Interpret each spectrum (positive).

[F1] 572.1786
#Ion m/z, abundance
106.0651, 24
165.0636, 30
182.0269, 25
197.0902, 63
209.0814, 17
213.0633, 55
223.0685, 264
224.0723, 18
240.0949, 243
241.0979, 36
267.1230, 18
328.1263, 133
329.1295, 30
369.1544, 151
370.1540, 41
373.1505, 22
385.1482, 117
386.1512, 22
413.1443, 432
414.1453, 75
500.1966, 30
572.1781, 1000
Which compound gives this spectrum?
C24H31N5NaO8S+; most likely C24H31N5O8S as [M+Na]+. No structure assigned. Confidence 0.95. tR 4.1 min.
Peak formulas, by exact mass: 106.0651: C7H8N+; 165.0636: C6H10N2NaO2+; 182.0269: C8H8NO2S+; 213.0633: C10H10N2NaO2+; 223.0685: C8H12N2NaO4+; 240.0949: C8H15N3NaO4+; 267.1230: C14H19O5+; 328.1263: C15H19N3NaO4+; 572.1781: C24H31N5NaO8S+ precursor

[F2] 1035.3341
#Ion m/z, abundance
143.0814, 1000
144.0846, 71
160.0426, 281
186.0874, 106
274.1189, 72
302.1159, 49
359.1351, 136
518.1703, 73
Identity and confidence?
Ion formula C46H55N10O14S2+; adduct and structure open. Likely class: Carboxylic acids and derivatives. Confidence 0.98. tR 4.2 min.
Structure candidates for C23H27N5O7S [2M+H]+, most likely first: 30% piperacillin, CCN1CCN(C(=O)NC(C(=O)NC2C(=O)N3C2SC(C)(C)C3C(=O)O)c2ccccc2)C(=O)C1=O; 3% CCN1CCN(C(=O)NCC(=O)N(c2ccccc2)C2C(=O)N3C2SC(C)(C)C3C(=O)O)C(=O)C1=O; 3% CCN1CCN(C(=O)NN(C(=O)Cc2ccccc2)C2C(=O)N3C2SC(C)(C)C3C(=O)O)C(=O)C1=O; 3% CCN1CCN(C(=O)N2C(=O)C(C3NC(C(=O)O)C(C)(C)S3)NC(=O)C2c2ccccc2)C(=O)C1=O; 61% something else
Peak formulas, by exact mass: 143.0814: C6H11N2O2+; 160.0426: C6H10NO2S+; 186.0874: C7H12N3O3+

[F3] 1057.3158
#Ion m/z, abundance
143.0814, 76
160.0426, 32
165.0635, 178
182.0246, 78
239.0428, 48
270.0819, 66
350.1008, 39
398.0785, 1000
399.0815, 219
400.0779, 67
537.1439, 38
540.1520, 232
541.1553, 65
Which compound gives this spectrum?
Ion formula C46H54N10NaO14S2+; adduct and structure open. Likely class: Carboxylic acids and derivatives. Confidence 0.95. tR 4.2 min.
Structure candidates for C23H27N5O7S [2M+Na]+, most likely first: 30% piperacillin, CCN1CCN(C(=O)NC(C(=O)NC2C(=O)N3C2SC(C)(C)C3C(=O)O)c2ccccc2)C(=O)C1=O; 70% something else
Peak formulas, by exact mass: 143.0814: C6H11N2O2+

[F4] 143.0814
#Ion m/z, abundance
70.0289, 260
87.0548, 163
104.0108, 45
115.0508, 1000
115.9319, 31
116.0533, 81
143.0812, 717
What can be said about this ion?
Ion formula C6H11N2O2+; adduct and structure open. Confidence 0.98. tR 4.2 min.
Structure candidates for C6H10N2O2 [M+H]+, most likely first: 22% 1-ethylpiperazine-2,3-dione, CCN1CCNC(=O)C1=O; 78% something else
Peak formulas, by exact mass: 70.0289: C3H4NO+; 87.0548: C3H7N2O+; 115.0508: C4H7N2O2+; 143.0812: C6H11N2O2+ precursor

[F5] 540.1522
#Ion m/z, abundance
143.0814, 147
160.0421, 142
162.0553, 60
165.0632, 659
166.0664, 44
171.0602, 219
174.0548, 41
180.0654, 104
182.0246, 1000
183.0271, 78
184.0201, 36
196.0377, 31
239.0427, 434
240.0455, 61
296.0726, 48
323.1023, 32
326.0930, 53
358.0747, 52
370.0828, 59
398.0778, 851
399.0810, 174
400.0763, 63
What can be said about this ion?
Tentative: piperacillin (C23H27N5O7S, [M+Na]+), C(NC(=O)N1CCN(CC)C(=O)C1=O)(C(=O)NC1C(=O)N2C1SC(C)(C)C2C(=O)O)c1ccccc1, or a close isomer. Compound class: Organic acids and derivatives / Carboxylic acids and derivatives. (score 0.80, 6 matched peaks) May be an in-source fragment of F3. tR 4.2 min.
Peak formulas, by exact mass: 143.0814: C6H11N2O2+; 165.0632: C6H10N2NaO2+; 398.0778: C17H17N3NaO5S+

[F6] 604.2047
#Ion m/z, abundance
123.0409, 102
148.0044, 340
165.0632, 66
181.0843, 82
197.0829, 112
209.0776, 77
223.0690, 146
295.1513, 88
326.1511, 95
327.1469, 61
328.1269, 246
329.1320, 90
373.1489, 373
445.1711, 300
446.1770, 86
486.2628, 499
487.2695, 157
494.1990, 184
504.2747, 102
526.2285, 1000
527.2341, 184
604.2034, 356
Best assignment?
Unknown. tR 4.3 min.

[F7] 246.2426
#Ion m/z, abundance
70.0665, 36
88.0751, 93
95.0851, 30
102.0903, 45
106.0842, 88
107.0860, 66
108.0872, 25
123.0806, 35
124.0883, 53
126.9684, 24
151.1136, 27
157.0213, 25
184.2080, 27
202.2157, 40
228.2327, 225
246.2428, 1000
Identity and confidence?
Ion formula C14H32NO2+; adduct and structure open. Confidence 1.00. tR 4.6 min.
Structure candidates, most likely first: 10% 2-[decyl(2-hydroxyethyl)amino]ethanol, CCCCCCCCCCN(CCO)CCO as [M+H]+; 6% Myristic acid, CCCCCCCCCCCCCC(=O)O as [M+NH4]+; 84% something else
Peak formulas, by exact mass: 88.0751: C4H10NO+; 95.0851: C7H11+; 107.0860: C8H11+; 202.2157: C12H28NO+; 228.2327: C14H30NO+; 246.2428: C14H32NO2+ precursor

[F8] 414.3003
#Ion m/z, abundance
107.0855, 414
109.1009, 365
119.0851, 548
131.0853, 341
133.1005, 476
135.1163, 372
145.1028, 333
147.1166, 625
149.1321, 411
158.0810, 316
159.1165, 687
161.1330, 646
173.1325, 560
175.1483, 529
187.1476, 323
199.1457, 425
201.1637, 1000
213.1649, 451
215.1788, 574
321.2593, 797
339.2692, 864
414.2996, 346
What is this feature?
Ion formula C26H40NO3+; adduct and structure open. Likely class: Steroids and steroid derivatives. Confidence 1.00. tR 4.7 min.
Peak formulas, by exact mass: 107.0855: C8H11+; 109.1009: C8H13+; 119.0851: C9H11+; 131.0853: C10H11+; 133.1005: C10H13+; 135.1163: C10H15+; 147.1166: C11H15+; 149.1321: C11H17+; 158.0810: C7H12NO3+; 159.1165: C12H15+; 161.1330: C12H17+; 173.1325: C13H17+; 175.1483: C13H19+; 187.1476: C14H19+; 201.1637: C15H21+; 215.1788: C16H23+; 339.2692: C24H35O+; 414.2996: C26H40NO3+ precursor

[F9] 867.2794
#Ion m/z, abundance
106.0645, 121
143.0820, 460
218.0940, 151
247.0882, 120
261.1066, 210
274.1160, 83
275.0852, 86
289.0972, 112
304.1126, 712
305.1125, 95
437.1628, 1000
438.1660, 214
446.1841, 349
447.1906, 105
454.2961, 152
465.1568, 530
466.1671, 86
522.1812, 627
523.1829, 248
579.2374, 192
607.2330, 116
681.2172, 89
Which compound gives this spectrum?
No annotation. tR 4.8 min.

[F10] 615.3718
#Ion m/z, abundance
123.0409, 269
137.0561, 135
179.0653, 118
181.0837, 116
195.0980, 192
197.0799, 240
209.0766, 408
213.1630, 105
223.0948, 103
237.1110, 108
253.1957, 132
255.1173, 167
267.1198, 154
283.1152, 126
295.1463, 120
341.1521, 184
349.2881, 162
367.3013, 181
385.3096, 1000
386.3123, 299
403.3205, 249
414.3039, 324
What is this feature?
Unassigned. tR 4.8 min.

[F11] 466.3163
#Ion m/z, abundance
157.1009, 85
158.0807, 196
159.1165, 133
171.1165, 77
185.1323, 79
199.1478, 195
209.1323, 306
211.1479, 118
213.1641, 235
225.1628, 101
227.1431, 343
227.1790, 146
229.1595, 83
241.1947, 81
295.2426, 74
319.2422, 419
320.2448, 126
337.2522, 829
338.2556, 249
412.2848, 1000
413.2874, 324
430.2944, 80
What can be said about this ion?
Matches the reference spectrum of glycocholic acid. Formula C26H43NO6, ion [M+H]+, structure CC(CCC(=O)NCC(=O)O)C1CCC2C3C(O)CC4CC(O)CCC4(C)C3CC(O)C12C. tR 4.8 min.
Peak formulas, by exact mass: 157.1009: C12H13+; 158.0807: C7H12NO3+; 159.1165: C12H15+; 171.1165: C13H15+; 185.1323: C14H17+; 199.1478: C15H19+; 209.1323: C16H17+; 211.1479: C16H19+; 213.1641: C16H21+; 227.1431: C16H19O+; 227.1790: C17H23+; 229.1595: C16H21O+; 241.1947: C18H25+; 319.2422: C24H31+; 337.2522: C24H33O+; 412.2848: C26H38NO3+

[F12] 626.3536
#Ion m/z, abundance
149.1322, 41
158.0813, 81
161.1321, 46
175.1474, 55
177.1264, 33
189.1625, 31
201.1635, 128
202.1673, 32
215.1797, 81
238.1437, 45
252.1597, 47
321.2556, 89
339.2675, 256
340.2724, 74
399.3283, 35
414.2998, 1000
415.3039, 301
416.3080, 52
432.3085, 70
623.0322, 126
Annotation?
C32H52NO11+; most likely C32H51NO11 as [M+H]+. No structure assigned. Confidence 0.93. tR 4.8 min.
Structure candidates for C32H51NO11 [M+H]+, most likely first: 17% Glycochenodeoxycholic acid 3-glucuronide, CC(CCC(=O)NCC(=O)O)C1CCC2C3C(O)CC4CC(OC5OC(C(=O)O)C(O)C(O)C5O)CCC4(C)C3CCC12C; 12% CC(CCC(=O)NCC(=O)O)C1CCC2C3CCC4CC(OC5OC(C(=O)O)C(O)C(O)C5O)CCC4(C)C3CC(O)C12C (in silico); 71% something else
Peak formulas, by exact mass: 149.1322: C11H17+; 158.0813: C7H12NO3+; 161.1321: C12H17+; 175.1474: C13H19+; 201.1635: C15H21+; 215.1797: C16H23+; 238.1437: C13H20NO3+; 252.1597: C14H22NO3+; 339.2675: C24H35O+; 414.2998: C26H40NO3+

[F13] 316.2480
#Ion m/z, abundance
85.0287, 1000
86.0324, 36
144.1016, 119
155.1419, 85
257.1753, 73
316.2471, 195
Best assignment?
Level 3: CAR 10:0 | C17H33NO4 | [M+H]+. tR 4.9 min.
Peak formulas, by exact mass: 85.0287: C4H5O2+; 144.1016: C7H14NO2+; 257.1753: C14H25O4+; 316.2471: C17H34NO4+ precursor

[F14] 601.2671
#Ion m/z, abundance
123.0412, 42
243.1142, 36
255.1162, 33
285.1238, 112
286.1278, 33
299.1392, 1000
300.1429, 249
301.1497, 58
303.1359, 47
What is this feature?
Ion formula C33H37N4O7+; adduct and structure open. Likely class: Tetrapyrroles and derivatives. Confidence 0.95. tR 5.1 min.
Peak formulas, by exact mass: 285.1238: C16H17N2O3+; 299.1392: C17H19N2O3+; 301.1497: C12H21N4O5+

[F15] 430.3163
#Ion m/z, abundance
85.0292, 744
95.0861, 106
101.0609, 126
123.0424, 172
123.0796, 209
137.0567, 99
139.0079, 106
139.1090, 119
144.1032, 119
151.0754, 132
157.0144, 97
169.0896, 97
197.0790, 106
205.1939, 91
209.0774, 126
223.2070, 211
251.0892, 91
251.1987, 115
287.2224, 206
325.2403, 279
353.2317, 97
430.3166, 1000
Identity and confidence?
Lipid: CAR 16:1;O2 (C23H43NO6, [M+H]+). tR 5.2 min.
Peak formulas, by exact mass: 85.0292: C4H5O2+; 95.0861: C7H11+; 151.0754: C9H11O2+; 169.0896: C12H11N+•; 287.2224: C16H31O4+; 325.2403: C22H31NO+•; 353.2317: C20H33O5+; 430.3166: C23H44NO6+ precursor

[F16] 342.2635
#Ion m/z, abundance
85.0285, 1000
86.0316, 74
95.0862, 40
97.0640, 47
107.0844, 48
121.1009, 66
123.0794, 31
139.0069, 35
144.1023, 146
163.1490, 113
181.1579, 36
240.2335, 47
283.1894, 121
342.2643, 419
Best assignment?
CAR 12:1, C19H35NO4, [M+H]+; acylcarnitine by its class-specific fragments. The chain is known only by its carbons and double bonds. tR 5.3 min.
Peak formulas, by exact mass: 85.0285: C4H5O2+; 97.0640: C6H9O+; 121.1009: C9H13+; 144.1023: C7H14NO2+; 163.1490: C12H19+; 283.1894: C16H27O4+; 342.2643: C19H36NO4+ precursor

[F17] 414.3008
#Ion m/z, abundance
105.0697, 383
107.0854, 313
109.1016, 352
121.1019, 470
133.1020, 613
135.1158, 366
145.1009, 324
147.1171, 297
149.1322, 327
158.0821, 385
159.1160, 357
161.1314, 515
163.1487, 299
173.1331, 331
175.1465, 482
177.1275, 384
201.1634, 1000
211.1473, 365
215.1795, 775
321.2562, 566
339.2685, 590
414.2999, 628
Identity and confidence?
Ion formula C26H40NO3+; adduct and structure open. Possibly formed in the source. Confidence 1.00. tR 5.3 min.
Peak formulas, by exact mass: 105.0697: C8H9+; 107.0854: C8H11+; 109.1016: C8H13+; 121.1019: C9H13+; 133.1020: C10H13+; 145.1009: C11H13+; 147.1171: C11H15+; 149.1322: C11H17+; 158.0821: C7H12NO3+; 159.1160: C12H15+; 163.1487: C12H19+; 173.1331: C13H17+; 177.1275: C12H17O+; 201.1634: C15H21+; 211.1473: C16H19+; 215.1795: C16H23+; 339.2685: C24H35O+; 414.2999: C26H40NO3+ precursor

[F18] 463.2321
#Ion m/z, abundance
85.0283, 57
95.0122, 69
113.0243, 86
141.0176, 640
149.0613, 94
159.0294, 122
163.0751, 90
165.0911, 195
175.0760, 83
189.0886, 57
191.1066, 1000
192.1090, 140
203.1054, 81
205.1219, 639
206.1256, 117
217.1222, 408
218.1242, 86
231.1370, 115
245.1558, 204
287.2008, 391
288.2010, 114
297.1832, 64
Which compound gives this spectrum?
Ion formula C25H35O8+; adduct and structure open. Confidence 0.98. tR 5.4 min.
Peak formulas, by exact mass: 85.0283: C4H5O2+; 95.0122: C5H3O2+; 113.0243: C5H5O3+; 141.0176: C6H5O4+; 159.0294: C6H7O5+; 163.0751: C10H11O2+; 165.0911: C10H13O2+; 175.0760: C11H11O2+; 191.1066: C12H15O2+; 205.1219: C13H17O2+; 217.1222: C14H17O2+; 231.1370: C15H19O2+; 287.2008: C19H27O2+

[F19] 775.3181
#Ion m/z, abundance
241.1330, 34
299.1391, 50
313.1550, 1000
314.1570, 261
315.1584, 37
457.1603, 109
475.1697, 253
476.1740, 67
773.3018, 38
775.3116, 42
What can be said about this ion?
C40H47N4O12+; most likely C40H46N4O12 as [M+H]+. No structure assigned. Likely class: Tetrapyrroles and derivatives. Confidence 0.94. tR 5.5 min.
Peak formulas, by exact mass: 299.1391: C17H19N2O3+; 313.1550: C18H21N2O3+; 457.1603: C23H25N2O8+; 475.1697: C23H27N2O9+; 775.3116: C40H47N4O12+ precursor

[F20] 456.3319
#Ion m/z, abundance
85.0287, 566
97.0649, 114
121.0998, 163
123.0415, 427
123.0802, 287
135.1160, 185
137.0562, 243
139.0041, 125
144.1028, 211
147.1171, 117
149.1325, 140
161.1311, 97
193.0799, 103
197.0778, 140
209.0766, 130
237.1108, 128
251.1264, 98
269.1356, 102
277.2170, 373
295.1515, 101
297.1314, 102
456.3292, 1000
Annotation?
Fragments are those of a acylcarnitine. Mass fits CAR 18:2;O2, C25H45NO6, as [M+H]+. tR 5.5 min.
Peak formulas, by exact mass: 85.0287: C4H5O2+; 97.0649: C6H9O+; 135.1160: C10H15+; 144.1028: C7H14NO2+; 147.1171: C11H15+; 149.1325: C11H17+; 277.2170: C18H29O2+; 456.3292: C25H46NO6+ precursor

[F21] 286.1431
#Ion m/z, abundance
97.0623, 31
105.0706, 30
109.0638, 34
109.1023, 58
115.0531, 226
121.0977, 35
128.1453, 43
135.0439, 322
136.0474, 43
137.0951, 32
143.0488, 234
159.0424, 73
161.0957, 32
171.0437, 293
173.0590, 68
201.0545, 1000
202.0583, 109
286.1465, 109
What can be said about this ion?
Ion formula C17H20NO3+; adduct and structure open. Likely class: Benzodioxoles. Confidence 1.00. tR 5.5 min.
Peak formulas, by exact mass: 135.0439: C8H7O2+; 143.0488: C10H7O+; 171.0437: C11H7O2+; 173.0590: C11H9O2+; 201.0545: C12H9O3+; 286.1465: C17H20NO3+ precursor

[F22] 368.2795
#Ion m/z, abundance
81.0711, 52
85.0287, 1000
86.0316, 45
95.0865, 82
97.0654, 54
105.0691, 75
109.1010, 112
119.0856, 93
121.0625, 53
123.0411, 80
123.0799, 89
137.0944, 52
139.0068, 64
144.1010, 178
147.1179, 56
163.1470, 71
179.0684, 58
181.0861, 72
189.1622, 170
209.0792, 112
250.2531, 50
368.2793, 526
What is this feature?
Lipid: CAR 14:2 (C21H37NO4, [M+H]+). tR 5.6 min.
Peak formulas, by exact mass: 85.0287: C4H5O2+; 95.0865: C7H11+; 97.0654: C6H9O+; 105.0691: C8H9+; 109.1010: C8H13+; 119.0856: C9H11+; 144.1010: C7H14NO2+; 250.2531: C17H32N+; 368.2793: C21H38NO4+ precursor

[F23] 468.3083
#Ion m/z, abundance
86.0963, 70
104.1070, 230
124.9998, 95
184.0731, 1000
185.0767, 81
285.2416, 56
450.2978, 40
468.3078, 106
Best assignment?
lysophosphatidylcholine; LPC 14:0; C22H46NO7P; [M+H]+. tR 5.9 min.
Peak formulas, by exact mass: 86.0963: C5H12N+; 104.1070: C5H14NO+; 124.9998: C2H6O4P+; 184.0731: C5H15NO4P+; 285.2416: C17H33O3+; 450.2978: C22H45NO6P+; 468.3078: C22H47NO7P+ precursor

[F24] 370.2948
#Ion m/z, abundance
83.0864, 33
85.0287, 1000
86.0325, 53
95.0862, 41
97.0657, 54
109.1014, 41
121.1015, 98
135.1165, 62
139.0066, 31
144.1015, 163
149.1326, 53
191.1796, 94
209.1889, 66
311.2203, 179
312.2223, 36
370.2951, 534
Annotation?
Fragments are those of a acylcarnitine. Mass fits CAR 14:1, C21H39NO4, as [M+H]+. tR 5.9 min.
Peak formulas, by exact mass: 85.0287: C4H5O2+; 95.0862: C7H11+; 97.0657: C6H9O+; 109.1014: C8H13+; 121.1015: C9H13+; 135.1165: C10H15+; 144.1015: C7H14NO2+; 149.1326: C11H17+; 191.1796: C14H23+; 370.2951: C21H40NO4+ precursor

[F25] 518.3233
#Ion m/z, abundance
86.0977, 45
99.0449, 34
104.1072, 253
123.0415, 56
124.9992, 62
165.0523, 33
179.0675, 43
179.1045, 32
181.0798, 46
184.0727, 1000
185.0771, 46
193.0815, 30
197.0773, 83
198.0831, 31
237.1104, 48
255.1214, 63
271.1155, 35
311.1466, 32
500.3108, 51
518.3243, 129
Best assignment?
LPC 18:3, C26H48NO7P, [M+H]+; lysophosphatidylcholine by its class-specific fragments. tR 6.0 min.
Peak formulas, by exact mass: 104.1072: C5H14NO+; 124.9992: C2H6O4P+; 184.0727: C5H15NO4P+; 518.3243: C26H49NO7P+ precursor

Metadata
Organism: Homo sapiens
Instrument: maXis
Preparation in this study: Plasma extracted with methanol, resuspended in 50% methanol; RP-HPLC C18 column, LC-MS/MS on maXis.
Dose: 1x dilution
Material: plasma
Method: RP-HPLC C18, LC-MS/MS, maXis
Extract: methanol, resuspended in 50% methanol
Project: HE test - plasma - untargeted MS
Keywords: human, plasma
